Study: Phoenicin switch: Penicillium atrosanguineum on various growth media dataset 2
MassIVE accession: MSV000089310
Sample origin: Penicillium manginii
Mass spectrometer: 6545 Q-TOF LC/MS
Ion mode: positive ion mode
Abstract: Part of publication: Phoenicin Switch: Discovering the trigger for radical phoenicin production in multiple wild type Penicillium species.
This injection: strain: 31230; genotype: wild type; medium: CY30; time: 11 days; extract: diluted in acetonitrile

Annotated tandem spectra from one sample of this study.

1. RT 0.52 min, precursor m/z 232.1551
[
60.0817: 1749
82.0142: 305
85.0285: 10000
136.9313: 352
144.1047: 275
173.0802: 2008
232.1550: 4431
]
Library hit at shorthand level: CAR 4:0 | C11H22NO4 | [M]+. (acylcarnitine).
Peak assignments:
- 60.0817 C3H10N+ loss of C8H12O4
- 85.0285 C4H5O2+ loss of C7H17NO2
- 173.0802 C8H13O4+ loss of C3H9N
- 232.1550 C11H22NO4+ precursor

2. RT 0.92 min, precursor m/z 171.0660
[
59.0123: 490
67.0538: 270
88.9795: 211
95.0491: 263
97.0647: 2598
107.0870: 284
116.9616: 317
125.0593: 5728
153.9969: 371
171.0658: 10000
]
Ion C8H11O4+, likely [M+H]+ of C8H10O4; structure open.
Peak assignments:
- 59.0123 C2H3O2+ loss of C6H8O2
- 67.0538 C5H7+ loss of C3H4O4
- 95.0491 C6H7O+ loss of C2H4O3
- 97.0647 C6H9O+ loss of C2H2O3
- 125.0593 C7H9O2+ loss of CH2O2
- 171.0658 C8H11O4+ precursor
Ranked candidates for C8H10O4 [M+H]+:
- 5-(hydroxymethyl)-4-methoxy-6-methylpyran-2-one, COc1cc(=O)oc(C)c1CO: 25%
- Pyrenocine R, COc1cc(=O)oc(CO)c1C: 19%
- 5-hydroxy-4-methoxy-5-prop-1-en-2-ylfuran-2-one, C=C(C)C1(O)OC(=O)C=C1OC: 15%
- Penicillic acid, C=C(C)C(=O)C(=CC(=O)O)OC: 9%
- Xylaripyrone A, COc1cc(CO)oc(=O)c1C: 3%
- other: 29%

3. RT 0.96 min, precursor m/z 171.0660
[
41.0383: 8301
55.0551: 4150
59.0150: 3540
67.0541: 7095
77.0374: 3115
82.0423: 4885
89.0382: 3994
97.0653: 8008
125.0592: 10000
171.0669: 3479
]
Ion C8H11O4+, likely [M+H]+ of C8H10O4; structure open.
Peak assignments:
- 41.0383 C3H5+ loss of C5H6O4
- 55.0551 C4H7+ loss of C4H4O4
- 67.0541 C5H7+ loss of C3H4O4
- 77.0374 C6H5+ loss of C2H6O4
- 89.0382 C7H5+ loss of CH6O4
- 97.0653 C6H9O+ loss of C2H2O3
- 125.0592 C7H9O2+ loss of CH2O2
Ranked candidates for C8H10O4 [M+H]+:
- 5-hydroxy-4-methoxy-5-prop-1-en-2-ylfuran-2-one, C=C(C)C1(O)OC(=O)C=C1OC: 18%
- 5-(hydroxymethyl)-4-methoxy-6-methylpyran-2-one, COc1cc(=O)oc(C)c1CO: 18%
- Pyrenocine R, COc1cc(=O)oc(CO)c1C: 9%
- Xylaripyrone A, COc1cc(CO)oc(=O)c1C: 4%
- other: 51%

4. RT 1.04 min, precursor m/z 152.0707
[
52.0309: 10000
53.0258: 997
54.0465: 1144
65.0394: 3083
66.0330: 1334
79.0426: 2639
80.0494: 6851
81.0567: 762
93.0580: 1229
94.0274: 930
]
Composition C8H10NO2+; not identified further.
Peak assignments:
- 65.0394 C5H5+ loss of C3H5NO2
- 66.0330 C4H4N+ loss of C4H6O2
- 80.0494 C5H6N+ loss of C3H4O2
- 94.0274 C5H4NO+ loss of C3H6O

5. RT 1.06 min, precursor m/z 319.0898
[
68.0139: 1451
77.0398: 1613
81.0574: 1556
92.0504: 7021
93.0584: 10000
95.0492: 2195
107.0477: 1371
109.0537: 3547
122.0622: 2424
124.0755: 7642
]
Unassigned.

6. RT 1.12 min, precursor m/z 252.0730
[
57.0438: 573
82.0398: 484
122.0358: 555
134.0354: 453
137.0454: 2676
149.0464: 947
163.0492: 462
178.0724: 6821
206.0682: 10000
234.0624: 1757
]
Ion C9H10N5O4+, likely [M+H]+ of C9H9N5O4; structure open.
Peak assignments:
- 57.0438 C2H5N2+ loss of C7H5N3O4
- 82.0398 C3H4N3+ loss of C6H6N2O4
- 134.0354 C6H4N3O+ loss of C3H6N2O3
- 137.0454 C5H5N4O+ loss of C4H5NO3
- 149.0464 C6H5N4O+ loss of C3H5NO3
- 163.0492 C8H7N2O2+ loss of CH3N3O2
- 178.0724 C7H8N5O+ loss of C2H2O3
- 206.0682 C8H8N5O2+ loss of CH2O2
- 234.0624 C9H8N5O3+ loss of H2O
Ranked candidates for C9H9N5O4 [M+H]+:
- 2-amino-4-methoxy-8-methyl-7-oxopteridine-6-carboxylic acid, COc1nc(N)nc2c1nc(C(=O)O)c(=O)n2C: 9%
- 2-amino-3,8-dimethyl-4,7-dioxopteridine-6-carboxylic acid, Cn1c(N)nc2c(nc(C(=O)O)c(=O)n2C)c1=O: 8%
- Cn1c(=O)c(CC(=O)O)nc2c(O)nc(=N)[nH]c21 (in silico): 5%
- other: 78%

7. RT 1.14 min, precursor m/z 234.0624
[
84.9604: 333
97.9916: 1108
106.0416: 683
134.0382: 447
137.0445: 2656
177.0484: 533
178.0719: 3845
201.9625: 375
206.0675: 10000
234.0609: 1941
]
Composition C9H8N5O3+; not identified further. This ion alone may not settle the call.
Peak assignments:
- 137.0445 C5H5N4O+ loss of C4H3NO2
- 178.0719 C7H8N5O+ loss of C2O2
- 206.0675 C8H8N5O2+ loss of CO
- 234.0609 C9H8N5O3+ precursor

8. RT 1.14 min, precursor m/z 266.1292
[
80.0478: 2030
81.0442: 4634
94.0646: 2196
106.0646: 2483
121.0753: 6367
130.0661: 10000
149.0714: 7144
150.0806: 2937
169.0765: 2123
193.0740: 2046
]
Ion C16H16N3O+, likely [M+H]+ of C16H15N3O; structure open.
Peak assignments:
- 80.0478 C5H6N+ loss of C11H10N2O
- 81.0442 C4H5N2+ loss of C12H11NO
- 94.0646 C6H8N+ loss of C10H8N2O
- 106.0646 C7H8N+ loss of C9H8N2O
- 121.0753 C7H9N2+ loss of C9H7NO
- 130.0661 C9H8N+ loss of C7H8N2O
- 149.0714 C8H9N2O+ loss of C8H7N
- 169.0765 C11H9N2+ loss of C5H7NO
- 193.0740 C13H9N2+ loss of C3H7NO

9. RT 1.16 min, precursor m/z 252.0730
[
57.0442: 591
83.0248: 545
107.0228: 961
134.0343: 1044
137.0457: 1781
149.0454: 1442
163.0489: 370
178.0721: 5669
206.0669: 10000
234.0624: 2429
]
Ion C9H10N5O4+, likely [M+H]+ of C9H9N5O4; structure open.
Peak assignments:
- 57.0442 C2H5N2+ loss of C7H5N3O4
- 83.0248 C3H3N2O+ loss of C6H7N3O3
- 107.0228 C5H3N2O+ loss of C4H7N3O3
- 134.0343 C6H4N3O+ loss of C3H6N2O3
- 137.0457 C5H5N4O+ loss of C4H5NO3
- 149.0454 C6H5N4O+ loss of C3H5NO3
- 178.0721 C7H8N5O+ loss of C2H2O3
- 206.0669 C8H8N5O2+ loss of CH2O2
- 234.0624 C9H8N5O3+ loss of H2O
Ranked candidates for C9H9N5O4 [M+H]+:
- 2-amino-4-methoxy-8-methyl-7-oxopteridine-6-carboxylic acid, COc1nc(N)nc2c1nc(C(=O)O)c(=O)n2C: 9%
- 2-amino-3,8-dimethyl-4,7-dioxopteridine-6-carboxylic acid, Cn1c(N)nc2c(nc(C(=O)O)c(=O)n2C)c1=O: 8%
- Cn1c(=O)c(CC(=O)O)nc2c(O)nc(=N)[nH]c21 (in silico): 5%
- other: 78%

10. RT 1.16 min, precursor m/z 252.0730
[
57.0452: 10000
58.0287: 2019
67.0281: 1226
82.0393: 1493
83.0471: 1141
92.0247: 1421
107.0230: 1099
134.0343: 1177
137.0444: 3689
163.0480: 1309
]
Ion C9H10N5O4+, likely [M+H]+ of C9H9N5O4; structure open.
Peak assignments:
- 57.0452 C2H5N2+ loss of C7H5N3O4
- 58.0287 C2H4NO+ loss of C7H6N4O3
- 67.0281 C3H3N2+ loss of C6H7N3O4
- 82.0393 C3H4N3+ loss of C6H6N2O4
- 92.0247 C4H2N3+ loss of C5H8N2O4
- 107.0230 C5H3N2O+ loss of C4H7N3O3
- 134.0343 C6H4N3O+ loss of C3H6N2O3
- 137.0444 C5H5N4O+ loss of C4H5NO3

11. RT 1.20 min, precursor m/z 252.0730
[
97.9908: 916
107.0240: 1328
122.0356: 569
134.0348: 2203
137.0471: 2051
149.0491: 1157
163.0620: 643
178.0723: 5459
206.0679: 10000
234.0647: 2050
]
Ion C9H10N5O4+, likely [M+H]+ of C9H9N5O4; structure open.
Peak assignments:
- 107.0240 C5H3N2O+ loss of C4H7N3O3
- 122.0356 C5H4N3O+ loss of C4H6N2O3
- 134.0348 C6H4N3O+ loss of C3H6N2O3
- 163.0620 C7H7N4O+ loss of C2H3NO3
- 178.0723 C7H8N5O+ loss of C2H2O3
- 206.0679 C8H8N5O2+ loss of CH2O2
Ranked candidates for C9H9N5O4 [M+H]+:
- 2-amino-4-methoxy-8-methyl-7-oxopteridine-6-carboxylic acid, COc1nc(N)nc2c1nc(C(=O)O)c(=O)n2C: 9%
- 2-amino-3,8-dimethyl-4,7-dioxopteridine-6-carboxylic acid, Cn1c(N)nc2c(nc(C(=O)O)c(=O)n2C)c1=O: 8%
- Cn1c(=O)c(CC(=O)O)nc2c(O)nc(=N)[nH]c21 (in silico): 5%
- other: 78%

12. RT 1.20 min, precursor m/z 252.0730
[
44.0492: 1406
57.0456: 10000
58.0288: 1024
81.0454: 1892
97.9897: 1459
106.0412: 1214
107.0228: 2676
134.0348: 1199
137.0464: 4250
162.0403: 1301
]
Ion C9H10N5O4+, likely [M+H]+ of C9H9N5O4; structure open.
Peak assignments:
- 44.0492 C2H6N+
- 57.0456 C2H5N2+ loss of C7H5N3O4
- 58.0288 C2H4NO+ loss of C7H6N4O3
- 81.0454 C4H5N2+ loss of C5H5N3O4
- 107.0228 C5H3N2O+ loss of C4H7N3O3
- 134.0348 C6H4N3O+ loss of C3H6N2O3
- 137.0464 C5H5N4O+ loss of C4H5NO3
- 162.0403 C6H4N5O+ loss of C3H6O3

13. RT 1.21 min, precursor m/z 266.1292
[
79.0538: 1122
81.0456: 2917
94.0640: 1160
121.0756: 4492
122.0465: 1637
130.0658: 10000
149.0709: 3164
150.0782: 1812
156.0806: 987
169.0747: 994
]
Ion C16H16N3O+, likely [M+H]+ of C16H15N3O; structure open.
Peak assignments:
- 79.0538 C6H7+ loss of C10H9N3O
- 81.0456 C4H5N2+ loss of C12H11NO
- 94.0640 C6H8N+ loss of C10H8N2O
- 121.0756 C7H9N2+ loss of C9H7NO
- 130.0658 C9H8N+ loss of C7H8N2O
- 149.0709 C8H9N2O+ loss of C8H7N
- 156.0806 C11H10N+ loss of C5H6N2O
- 169.0747 C11H9N2+ loss of C5H7NO

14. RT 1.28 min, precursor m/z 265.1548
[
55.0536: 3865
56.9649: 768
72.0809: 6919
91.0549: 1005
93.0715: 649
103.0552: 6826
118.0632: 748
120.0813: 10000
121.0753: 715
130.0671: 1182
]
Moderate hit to Valylphenylalanine, CC(C)C(N)C(=O)NC(Cc1ccccc1)C(=O)O; C14H20N2O3 as [M+H]+. The formula is firmer than the structure. (Organic acids and derivatives > Carboxylic acids and derivatives).
Peak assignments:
- 55.0536 C4H7+
- 72.0809 C4H10N+ loss of C10H11NO3
- 91.0549 C7H7+ loss of C7H14N2O3
- 93.0715 C7H9+ loss of C7H12N2O3
- 103.0552 C8H7+ loss of C6H14N2O3
- 120.0813 C8H10N+ loss of C6H11NO3

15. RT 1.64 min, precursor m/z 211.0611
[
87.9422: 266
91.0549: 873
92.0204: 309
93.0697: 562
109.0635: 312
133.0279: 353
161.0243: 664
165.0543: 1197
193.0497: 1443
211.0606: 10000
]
Best formula C10H10O5 as [M+H]+; not identified further.
Peak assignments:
- 91.0549 C7H7+ loss of C3H4O5
- 93.0697 C7H9+ loss of C3H2O5
- 109.0635 C7H9O+ loss of C3H2O4
- 133.0279 C8H5O2+ loss of C2H6O3
- 161.0243 C9H5O3+ loss of CH6O2
- 165.0543 C9H9O3+ loss of CH2O2
- 193.0497 C10H9O4+ loss of H2O
- 211.0606 C10H11O5+ precursor

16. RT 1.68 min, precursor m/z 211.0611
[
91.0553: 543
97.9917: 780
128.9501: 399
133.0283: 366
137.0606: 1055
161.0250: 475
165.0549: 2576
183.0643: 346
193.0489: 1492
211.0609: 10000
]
Composition C10H11O5+; not identified further.
Peak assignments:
- 91.0553 C7H7+ loss of C3H4O5
- 133.0283 C8H5O2+ loss of C2H6O3
- 137.0606 C8H9O2+ loss of C2H2O3
- 165.0549 C9H9O3+ loss of CH2O2
- 183.0643 C9H11O4+ loss of CO
- 193.0489 C10H9O4+ loss of H2O
- 211.0609 C10H11O5+ precursor

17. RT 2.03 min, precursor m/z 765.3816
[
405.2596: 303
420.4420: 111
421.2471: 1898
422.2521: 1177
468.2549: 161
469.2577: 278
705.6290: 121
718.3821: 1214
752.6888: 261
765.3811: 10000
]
Not annotated.

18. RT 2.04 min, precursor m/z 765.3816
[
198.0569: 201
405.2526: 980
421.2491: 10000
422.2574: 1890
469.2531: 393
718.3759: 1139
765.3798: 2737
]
Unassigned.

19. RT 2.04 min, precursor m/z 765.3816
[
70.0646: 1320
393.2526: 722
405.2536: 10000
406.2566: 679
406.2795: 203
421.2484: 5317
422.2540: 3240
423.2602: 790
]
Not annotated.

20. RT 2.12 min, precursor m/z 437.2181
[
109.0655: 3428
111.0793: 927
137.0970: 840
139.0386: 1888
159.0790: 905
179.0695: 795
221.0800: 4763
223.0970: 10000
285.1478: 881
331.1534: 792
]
Ion C23H33O8+, likely [M+H]+ of C23H32O8; structure open.
Peak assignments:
- 109.0655 C7H9O+
- 111.0793 C7H11O+
- 137.0970 C9H13O+
- 139.0386 C7H7O3+
- 159.0790 C11H11O+
- 179.0695 C10H11O3+
- 221.0800 C12H13O4+
- 223.0970 C12H15O4+
- 285.1478 C18H21O3+ loss of C5H12O5
- 331.1534 C19H23O5+ loss of C4H10O3
Ranked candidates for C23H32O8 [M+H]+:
- 10,11-dihydroxy-citreoviridin, COc1cc(=O)oc(C=CC=CC(O)C(O)C(C)=CC2(C)OC(C)C(C)(O)C2O)c1C: 38%
- CCC1OC2(C)C(O)C(CC(O)C=CC=Cc3oc(=O)cc(OC)c3C)OC1(C)C2O: 8%
- other: 54%

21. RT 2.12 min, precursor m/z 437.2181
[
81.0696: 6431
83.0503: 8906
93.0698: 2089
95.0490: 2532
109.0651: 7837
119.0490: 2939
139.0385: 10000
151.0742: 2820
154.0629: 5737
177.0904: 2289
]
Ion C23H33O8+, likely [M+H]+ of C23H32O8; structure open.
Peak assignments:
- 81.0696 C6H9+
- 83.0503 C5H7O+
- 93.0698 C7H9+
- 95.0490 C6H7O+
- 109.0651 C7H9O+
- 119.0490 C8H7O+
- 139.0385 C7H7O3+
- 151.0742 C9H11O2+
- 177.0904 C11H13O2+

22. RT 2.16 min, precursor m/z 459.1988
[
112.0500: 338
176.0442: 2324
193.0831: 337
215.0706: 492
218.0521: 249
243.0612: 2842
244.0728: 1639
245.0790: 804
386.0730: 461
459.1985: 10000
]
Ion C23H32NaO8+, likely [M+Na]+ of C23H32O8; structure open.
Peak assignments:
- 215.0706 C13H11O3+
- 243.0612 C12H12NaO4+
- 459.1985 C23H32NaO8+ precursor
Ranked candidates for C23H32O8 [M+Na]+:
- 10,11-dihydroxy-citreoviridin, COc1cc(=O)oc(C=CC=CC(O)C(O)C(C)=CC2(C)OC(C)C(C)(O)C2O)c1C: 48%
- CCC1OC2(C)C(O)C(CC(O)C=CC=Cc3oc(=O)cc(OC)c3C)OC1(C)C2O: 10%
- other: 42%

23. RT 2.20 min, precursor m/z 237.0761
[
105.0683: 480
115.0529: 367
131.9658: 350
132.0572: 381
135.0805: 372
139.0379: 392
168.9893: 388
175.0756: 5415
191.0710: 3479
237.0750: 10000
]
Ion C12H13O5+, likely [M+H]+ of C12H12O5; structure open.
Peak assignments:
- 105.0683 C8H9+ loss of C4H4O5
- 115.0529 C9H7+ loss of C3H6O5
- 135.0805 C9H11O+ loss of C3H2O4
- 139.0379 C7H7O3+ loss of C5H6O2
- 175.0756 C11H11O2+ loss of CH2O3
- 191.0710 C11H11O3+ loss of CH2O2
- 237.0750 C12H13O5+ precursor
Ranked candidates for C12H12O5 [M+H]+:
- Herbarin A, COc1cc(=O)oc(C=CC=CC(=O)O)c1C: 23%
- other: 77%

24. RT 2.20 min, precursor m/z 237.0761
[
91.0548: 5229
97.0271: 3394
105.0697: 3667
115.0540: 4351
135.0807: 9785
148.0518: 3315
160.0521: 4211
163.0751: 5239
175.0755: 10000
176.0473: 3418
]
Ion C12H13O5+, likely [M+H]+ of C12H12O5; structure open.
Peak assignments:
- 91.0548 C7H7+ loss of C5H6O5
- 97.0271 C5H5O2+ loss of C7H8O3
- 105.0697 C8H9+ loss of C4H4O5
- 115.0540 C9H7+ loss of C3H6O5
- 135.0807 C9H11O+ loss of C3H2O4
- 163.0751 C10H11O2+ loss of C2H2O3
- 175.0755 C11H11O2+ loss of CH2O3
Ranked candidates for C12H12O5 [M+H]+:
- Herbarin A, COc1cc(=O)oc(C=CC=CC(=O)O)c1C: 23%
- other: 77%

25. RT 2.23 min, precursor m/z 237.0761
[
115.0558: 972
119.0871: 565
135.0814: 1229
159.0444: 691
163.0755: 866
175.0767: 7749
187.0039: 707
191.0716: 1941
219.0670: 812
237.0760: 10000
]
Ion C12H13O5+, likely [M+H]+ of C12H12O5; structure open.
Peak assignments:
- 115.0558 C9H7+ loss of C3H6O5
- 119.0871 C9H11+ loss of C3H2O5
- 135.0814 C9H11O+ loss of C3H2O4
- 159.0444 C10H7O2+ loss of C2H6O3
- 163.0755 C10H11O2+ loss of C2H2O3
- 175.0767 C11H11O2+ loss of CH2O3
- 191.0716 C11H11O3+ loss of CH2O2
- 219.0670 C12H11O4+ loss of H2O
- 237.0760 C12H13O5+ precursor
Ranked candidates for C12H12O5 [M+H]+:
- Herbarin A, COc1cc(=O)oc(C=CC=CC(=O)O)c1C: 23%
- other: 77%

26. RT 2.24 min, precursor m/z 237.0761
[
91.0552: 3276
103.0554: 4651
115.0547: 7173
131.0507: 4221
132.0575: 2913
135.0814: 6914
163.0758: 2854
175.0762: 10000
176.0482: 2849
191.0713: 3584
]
Ion C12H13O5+, likely [M+H]+ of C12H12O5; structure open.
Peak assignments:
- 91.0552 C7H7+ loss of C5H6O5
- 103.0554 C8H7+ loss of C4H6O5
- 115.0547 C9H7+ loss of C3H6O5
- 131.0507 C9H7O+ loss of C3H6O4
- 135.0814 C9H11O+ loss of C3H2O4
- 163.0758 C10H11O2+ loss of C2H2O3
- 175.0762 C11H11O2+ loss of CH2O3
- 191.0713 C11H11O3+ loss of CH2O2
Ranked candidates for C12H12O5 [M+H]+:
- Herbarin A, COc1cc(=O)oc(C=CC=CC(=O)O)c1C: 23%
- other: 77%

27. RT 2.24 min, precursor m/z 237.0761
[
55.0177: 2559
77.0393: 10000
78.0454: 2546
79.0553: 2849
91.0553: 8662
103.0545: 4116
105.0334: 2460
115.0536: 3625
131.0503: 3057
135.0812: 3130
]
Ion C12H13O5+, likely [M+H]+ of C12H12O5; structure open.
Peak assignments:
- 55.0177 C3H3O+ loss of C9H10O4
- 77.0393 C6H5+ loss of C6H8O5
- 79.0553 C6H7+ loss of C6H6O5
- 91.0553 C7H7+ loss of C5H6O5
- 103.0545 C8H7+ loss of C4H6O5
- 105.0334 C7H5O+ loss of C5H8O4
- 115.0536 C9H7+ loss of C3H6O5
- 131.0503 C9H7O+ loss of C3H6O4
- 135.0812 C9H11O+ loss of C3H2O4

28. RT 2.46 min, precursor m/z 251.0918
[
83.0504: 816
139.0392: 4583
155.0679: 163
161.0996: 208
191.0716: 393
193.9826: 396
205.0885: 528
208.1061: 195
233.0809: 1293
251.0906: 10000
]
Composition C13H15O5+; not identified further.
Peak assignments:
- 83.0504 C5H7O+ loss of C8H8O4
- 139.0392 C7H7O3+ loss of C6H8O2
- 191.0716 C11H11O3+ loss of C2H4O2
- 233.0809 C13H13O4+ loss of H2O
- 251.0906 C13H15O5+ precursor

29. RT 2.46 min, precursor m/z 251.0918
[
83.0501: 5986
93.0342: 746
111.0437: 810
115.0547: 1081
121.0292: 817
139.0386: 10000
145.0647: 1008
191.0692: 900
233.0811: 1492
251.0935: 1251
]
Ion C13H15O5+, likely [M+H]+ of C13H14O5; structure open.
Peak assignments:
- 83.0501 C5H7O+ loss of C8H8O4
- 93.0342 C6H5O+ loss of C7H10O4
- 111.0437 C6H7O2+ loss of C7H8O3
- 115.0547 C9H7+ loss of C4H8O5
- 121.0292 C7H5O2+ loss of C6H10O3
- 139.0386 C7H7O3+ loss of C6H8O2
- 145.0647 C10H9O+ loss of C3H6O4
- 191.0692 C11H11O3+ loss of C2H4O2
- 233.0811 C13H13O4+ loss of H2O
- 251.0935 C13H15O5+ precursor

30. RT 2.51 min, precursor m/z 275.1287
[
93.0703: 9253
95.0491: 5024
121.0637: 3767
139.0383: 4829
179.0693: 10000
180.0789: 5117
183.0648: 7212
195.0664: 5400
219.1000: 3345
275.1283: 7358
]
Composition C16H19O4+; not identified further.
Peak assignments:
- 93.0703 C7H9+ loss of C9H10O4
- 95.0491 C6H7O+ loss of C10H12O3
- 121.0637 C8H9O+ loss of C8H10O3
- 139.0383 C7H7O3+ loss of C9H12O
- 179.0693 C10H11O3+ loss of C6H8O
- 183.0648 C9H11O4+ loss of C7H8
- 195.0664 C10H11O4+ loss of C6H8
- 219.1000 C13H15O3+ loss of C3H4O
- 275.1283 C16H19O4+ precursor

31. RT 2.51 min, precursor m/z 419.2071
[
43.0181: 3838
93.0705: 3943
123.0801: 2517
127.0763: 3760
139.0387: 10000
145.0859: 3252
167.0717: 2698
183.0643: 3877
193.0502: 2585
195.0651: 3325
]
Ion C23H31O7+, likely [M+H]+ of C23H30O7; structure open.
Peak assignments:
- 43.0181 C2H3O+
- 93.0705 C7H9+
- 123.0801 C8H11O+
- 127.0763 C7H11O2+
- 139.0387 C7H7O3+
- 145.0859 C7H13O3+
- 167.0717 C9H11O3+
- 183.0643 C9H11O4+
- 193.0502 C10H9O4+
- 195.0651 C10H11O4+

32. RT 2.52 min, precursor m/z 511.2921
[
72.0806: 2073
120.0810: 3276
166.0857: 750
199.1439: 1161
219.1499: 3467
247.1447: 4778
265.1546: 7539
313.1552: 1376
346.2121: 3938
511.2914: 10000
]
Ion C28H39N4O5+, likely [M+H]+ of C28H38N4O5; structure open.
Peak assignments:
- 72.0806 C4H10N+
- 120.0810 C8H10N+
- 166.0857 C9H12NO2+
- 199.1439 C10H19N2O2+
- 219.1499 C13H19N2O+
- 265.1546 C14H21N2O3+
- 313.1552 C18H21N2O3+ loss of C10H18N2O2
- 511.2914 C28H39N4O5+ precursor
Ranked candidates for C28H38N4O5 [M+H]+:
- Bilaid A, CC(C)C(NC(=O)C(N)Cc1ccccc1)C(=O)NC(C(=O)NC(Cc1ccccc1)C(=O)O)C(C)C: 44%
- CC(C)C(N)C(=O)NC(Cc1ccccc1)C(=O)NC(C(=O)NC(Cc1ccccc1)C(=O)O)C(C)C (in silico): 3%
- other: 53%

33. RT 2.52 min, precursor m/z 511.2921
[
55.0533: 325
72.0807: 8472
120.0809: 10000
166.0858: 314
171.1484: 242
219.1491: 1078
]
Composition C28H39N4O5+; not identified further. Likely class: Polypeptides.
Peak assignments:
- 72.0807 C4H10N+
- 120.0809 C8H10N+
- 219.1491 C13H19N2O+

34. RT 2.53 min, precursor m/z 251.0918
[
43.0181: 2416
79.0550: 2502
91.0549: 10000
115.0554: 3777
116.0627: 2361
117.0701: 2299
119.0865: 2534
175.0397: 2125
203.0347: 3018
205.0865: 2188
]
Best structure, with high confidence: Citrinin, CC1=C2C(=COC(C)C2C)C(O)=C(C(=O)O)C1=O (C13H14O5, [M+H]+). Likely class: Benzopyrans.
Peak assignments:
- 43.0181 C2H3O+
- 79.0550 C6H7+ loss of C7H8O5
- 91.0549 C7H7+ loss of C6H8O5
- 115.0554 C9H7+ loss of C4H8O5
- 117.0701 C9H9+ loss of C4H6O5
- 119.0865 C9H11+ loss of C4H4O5
- 175.0397 C10H7O3+ loss of C3H8O2
- 203.0347 C11H7O4+ loss of C2H8O
- 205.0865 C12H13O3+ loss of CH2O2
Ranked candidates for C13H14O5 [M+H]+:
- Citrinin, CC1=C2C(=COC(C)C2C)C(O)=C(C(=O)O)C1=O: 98%
- other: 2%

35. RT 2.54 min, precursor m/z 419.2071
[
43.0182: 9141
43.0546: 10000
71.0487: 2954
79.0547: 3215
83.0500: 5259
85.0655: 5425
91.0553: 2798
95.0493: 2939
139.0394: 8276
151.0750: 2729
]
Ion C23H31O7+, likely [M+H]+ of C23H30O7; structure open.
Peak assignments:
- 43.0182 C2H3O+
- 43.0546 C3H7+
- 71.0487 C4H7O+
- 79.0547 C6H7+
- 83.0500 C5H7O+
- 85.0655 C5H9O+
- 91.0553 C7H7+
- 95.0493 C6H7O+
- 139.0394 C7H7O3+
- 151.0750 C9H11O2+
Ranked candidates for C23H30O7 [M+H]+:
- 10Z-isocitreoviridinol, COc1cc(=O)oc(C=CC=CC=CC2(C)OC3(C)C(C)OC(C)(C2O)C3O)c1C: 8%
- COc1cc(=O)oc(C=CC=CC=CC(C)(O)C2OC3(C)C(C)OC2(C)C3O)c1C: 3%
- other: 89%

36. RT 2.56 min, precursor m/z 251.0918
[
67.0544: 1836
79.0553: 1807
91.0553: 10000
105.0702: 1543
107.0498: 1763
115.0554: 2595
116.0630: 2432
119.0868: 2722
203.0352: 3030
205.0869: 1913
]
Best structure, with high confidence: Citrinin, CC1=C2C(=COC(C)C2C)C(O)=C(C(=O)O)C1=O (C13H14O5, [M+H]+). Likely class: Benzopyrans.
Peak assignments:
- 67.0544 C5H7+ loss of C8H8O5
- 79.0553 C6H7+ loss of C7H8O5
- 91.0553 C7H7+ loss of C6H8O5
- 105.0702 C8H9+ loss of C5H6O5
- 107.0498 C7H7O+ loss of C6H8O4
- 115.0554 C9H7+ loss of C4H8O5
- 119.0868 C9H11+ loss of C4H4O5
- 203.0352 C11H7O4+ loss of C2H8O
- 205.0869 C12H13O3+ loss of CH2O2
Ranked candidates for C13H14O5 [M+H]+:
- Citrinin, CC1=C2C(=COC(C)C2C)C(O)=C(C(=O)O)C1=O: 99%
- other: 1%

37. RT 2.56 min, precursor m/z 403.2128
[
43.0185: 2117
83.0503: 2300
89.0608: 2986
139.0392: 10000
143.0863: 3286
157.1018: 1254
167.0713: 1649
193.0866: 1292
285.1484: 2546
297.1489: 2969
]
Composition C23H31O6+; not identified further.
Peak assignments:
- 43.0185 C2H3O+
- 83.0503 C5H7O+
- 139.0392 C7H7O3+
- 143.0863 C11H11+
- 157.1018 C12H13+
- 167.0713 C9H11O3+
- 193.0866 C11H13O3+
- 285.1484 C18H21O3+ loss of C5H10O3
- 297.1489 C19H21O3+ loss of C4H10O3

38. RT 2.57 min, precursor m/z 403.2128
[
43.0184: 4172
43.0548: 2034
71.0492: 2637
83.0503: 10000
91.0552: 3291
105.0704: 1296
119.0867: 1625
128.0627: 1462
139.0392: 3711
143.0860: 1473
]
Composition C23H31O6+; not identified further. Likely class: Pyrans.
Peak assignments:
- 43.0184 C2H3O+
- 43.0548 C3H7+
- 71.0492 C4H7O+
- 83.0503 C5H7O+
- 91.0552 C7H7+
- 105.0704 C8H9+
- 119.0867 C9H11+
- 139.0392 C7H7O3+
- 143.0860 C11H11+
